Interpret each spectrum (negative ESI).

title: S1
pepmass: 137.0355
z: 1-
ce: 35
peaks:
  65.066: 7
  66.034: 13  # C4H4N- loss of C2HNO2
  74.933: 9
  79.958: 6
  93.034: 17
  93.045: 100  # C5H5N2- loss of CO2
  99.925: 18
  130.881: 7
Result: Composition C6H5N2O2-; not identified further. Observed at 246 s.

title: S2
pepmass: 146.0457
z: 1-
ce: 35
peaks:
  50.940: 28
  61.988: 34
  64.882: 27
  66.054: 24
  74.024: 100  # C2H4NO2- loss of C3H4O2
  98.024: 42  # C4H4NO2- loss of CH4O2
  111.932: 26
Result: Composition C5H8NO4-; not identified further. Class: Carboxylic acids and derivatives. Observed at 255 s.

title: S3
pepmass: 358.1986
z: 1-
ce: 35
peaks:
  59.013: 26  # C2H3O2-
  69.102: 19
  88.036: 24
  128.035: 36  # C5H6NO3-
  130.087: 55  # C6H12NO2-
  140.050: 22  # C10H6N-
  185.166: 60  # C10H21N2O-
  209.093: 48  # C10H13N2O3-
  214.827: 21
  229.155: 40  # C11H21N2O3-
  340.188: 33  # C16H26N3O5- loss of H2O
  358.198: 100  # precursor
Result: Ion C16H28N3O6-, likely [M-H]- of C16H29N3O6; structure open. Class: Carboxylic acids and derivatives. Observed at 242 s.
Candidates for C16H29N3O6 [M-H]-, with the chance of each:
- Glu-Val-Ile, CCC(C)C(NC(=O)C(NC(=O)C(N)CCC(=O)O)C(C)C)C(=O)O 0.10
- Glu-Val-Leu, CC(C)CC(NC(=O)C(NC(=O)C(N)CCC(=O)O)C(C)C)C(=O)O 0.10
- other 0.80

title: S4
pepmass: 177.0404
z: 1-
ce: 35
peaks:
  57.034: 11  # C3H5O-
  59.013: 17  # C2H3O2- acetate or sugar cross-ring ion
  64.054: 6
  73.029: 21  # C3H5O2-
  87.008: 100  # C3H3O3- loss of C3H6O3
  117.019: 14
  122.917: 7
  123.871: 6
  129.019: 11  # C5H5O4- loss of CH4O2
Result: 2-keto-3-deoxy-d-gluconic acid, C6H10O6, [M-H]-, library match (level 2). SMILES O=C(O)C(=O)CC(O)C(O)CO. Class: Organic acids and derivatives / Keto acids and derivatives. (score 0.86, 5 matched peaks). Observed at 249 s.

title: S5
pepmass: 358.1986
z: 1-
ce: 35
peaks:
  59.013: 22  # C2H3O2-
  92.928: 19
  107.023: 14
  112.040: 15  # C5H6NO2-
  116.071: 32  # C5H10NO2-
  128.035: 39  # C5H6NO3-
  130.087: 65  # C6H12NO2-
  142.846: 14
  145.061: 16  # C5H9N2O3-
  185.166: 35  # C10H21N2O-
  209.092: 33  # C10H13N2O3-
  229.155: 32  # C11H21N2O3-
  240.730: 15
  240.745: 14
  319.058: 16
  340.187: 38  # C16H26N3O5- loss of H2O
  358.198: 100  # precursor
Result: Ion C16H28N3O6-, likely [M-H]- of C16H29N3O6; structure open. Class: Carboxylic acids and derivatives. Observed at 247 s.
Candidates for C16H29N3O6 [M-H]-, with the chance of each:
- Glu-Val-Ile, CCC(C)C(NC(=O)C(NC(=O)C(N)CCC(=O)O)C(C)C)C(=O)O 0.10
- Glu-Val-Leu, CC(C)CC(NC(=O)C(NC(=O)C(N)CCC(=O)O)C(C)C)C(=O)O 0.10
- other 0.80

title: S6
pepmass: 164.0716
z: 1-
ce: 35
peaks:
  72.009: 45  # C2H2NO2- loss of C7H8
  91.055: 7  # C7H7- loss of C2H3NO2
  103.055: 2
  147.045: 100  # C9H7O2- loss of NH3
  164.071: 35  # precursor
Result: [M-H]- of C9H11NO2: Phenylalanine, NC(Cc1ccccc1)C(=O)O. Class: Carboxylic acids and derivatives. Observed at 253 s.
Candidates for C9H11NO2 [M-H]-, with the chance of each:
- Phenylalanine, NC(Cc1ccccc1)C(=O)O 0.97
- other 0.03

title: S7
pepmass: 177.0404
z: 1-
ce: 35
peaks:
  57.034: 10  # C3H5O-
  59.013: 12  # C2H3O2- acetate or sugar cross-ring ion
  73.029: 14  # C3H5O2-
  87.008: 100  # C3H3O3- loss of C3H6O3
  126.008: 5
  129.019: 9  # C5H5O4- loss of CH4O2
  130.087: 8
Result: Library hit: 2-keto-3-deoxy-d-gluconic acid; C6H10O6; [M-H]-; O=C(O)C(=O)CC(O)C(O)CO. Belongs to Keto acids and derivatives. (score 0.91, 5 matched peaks). Observed at 254 s.

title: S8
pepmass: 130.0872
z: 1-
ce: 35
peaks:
  62.952: 1
  82.066: 1  # C5H8N- loss of CH4O2
  84.081: 2  # C5H10N- loss of CH2O2
  113.060: 1  # C6H9O2- loss of NH3
  130.087: 100  # precursor
Result: Composition C6H12NO2-; not identified further. May be an in-source fragment. Observed at 253 s.

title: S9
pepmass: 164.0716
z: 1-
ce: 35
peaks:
  72.009: 48  # C2H2NO2- loss of C7H8
  91.055: 6  # C7H7- loss of C2H3NO2
  147.045: 100  # C9H7O2- loss of NH3
  164.071: 35  # precursor
Result: [M-H]- of C9H11NO2: Phenylalanine, NC(Cc1ccccc1)C(=O)O. Class: Carboxylic acids and derivatives. Observed at 248 s.
Candidates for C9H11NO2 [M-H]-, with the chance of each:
- Phenylalanine, NC(Cc1ccccc1)C(=O)O 0.97
- other 0.03

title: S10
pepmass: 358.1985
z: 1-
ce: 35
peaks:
  59.013: 11  # C2H3O2-
  82.029: 12  # C4H4NO-
  108.901: 15
  110.898: 14
  112.040: 17  # C5H6NO2-
  114.055: 14  # C5H8NO2-
  116.071: 21  # C5H10NO2-
  127.051: 12  # C5H7N2O2-
  128.035: 31  # C5H6NO3-
  130.087: 69  # C6H12NO2-
  183.113: 25  # C9H15N2O2-
  185.165: 39  # C10H21N2O-
  209.093: 52  # C10H13N2O3-
  223.109: 12
  227.103: 14  # C10H15N2O4-
  229.155: 29  # C11H21N2O3-
  340.187: 40  # C16H26N3O5- loss of H2O
  358.199: 100  # precursor
Result: Ion C16H28N3O6-, likely [M-H]- of C16H29N3O6; structure open. Class: Carboxylic acids and derivatives. Observed at 252 s.
Candidates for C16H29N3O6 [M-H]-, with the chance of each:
- Glu-Val-Ile, CCC(C)C(NC(=O)C(NC(=O)C(N)CCC(=O)O)C(C)C)C(=O)O 0.10
- Glu-Val-Leu, CC(C)CC(NC(=O)C(NC(=O)C(N)CCC(=O)O)C(C)C)C(=O)O 0.10
- other 0.80

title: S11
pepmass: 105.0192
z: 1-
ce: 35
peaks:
  59.014: 100  # C2H3O2- loss of CH2O2
  75.008: 5  # C2H3O3- loss of CH2O
  105.019: 4  # precursor
Result: Composition C3H5O4-; not identified further. Observed at 252 s.

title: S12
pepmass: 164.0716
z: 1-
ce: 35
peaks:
  72.009: 48  # C2H2NO2- loss of C7H8
  91.055: 6  # C7H7- loss of C2H3NO2
  147.045: 100  # C9H7O2- loss of NH3
  164.071: 37  # precursor
Result: [M-H]- of C9H11NO2: Phenylalanine, NC(Cc1ccccc1)C(=O)O. Class: Carboxylic acids and derivatives. Observed at 242 s.
Candidates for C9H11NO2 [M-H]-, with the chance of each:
- Phenylalanine, NC(Cc1ccccc1)C(=O)O 0.97
- other 0.03

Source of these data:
Species: Vibrio cholerae
Instrument: Thermo Fusion Orbitrap
Material: bacterial cells
Strain: N16961 background
Method: hilic neg
This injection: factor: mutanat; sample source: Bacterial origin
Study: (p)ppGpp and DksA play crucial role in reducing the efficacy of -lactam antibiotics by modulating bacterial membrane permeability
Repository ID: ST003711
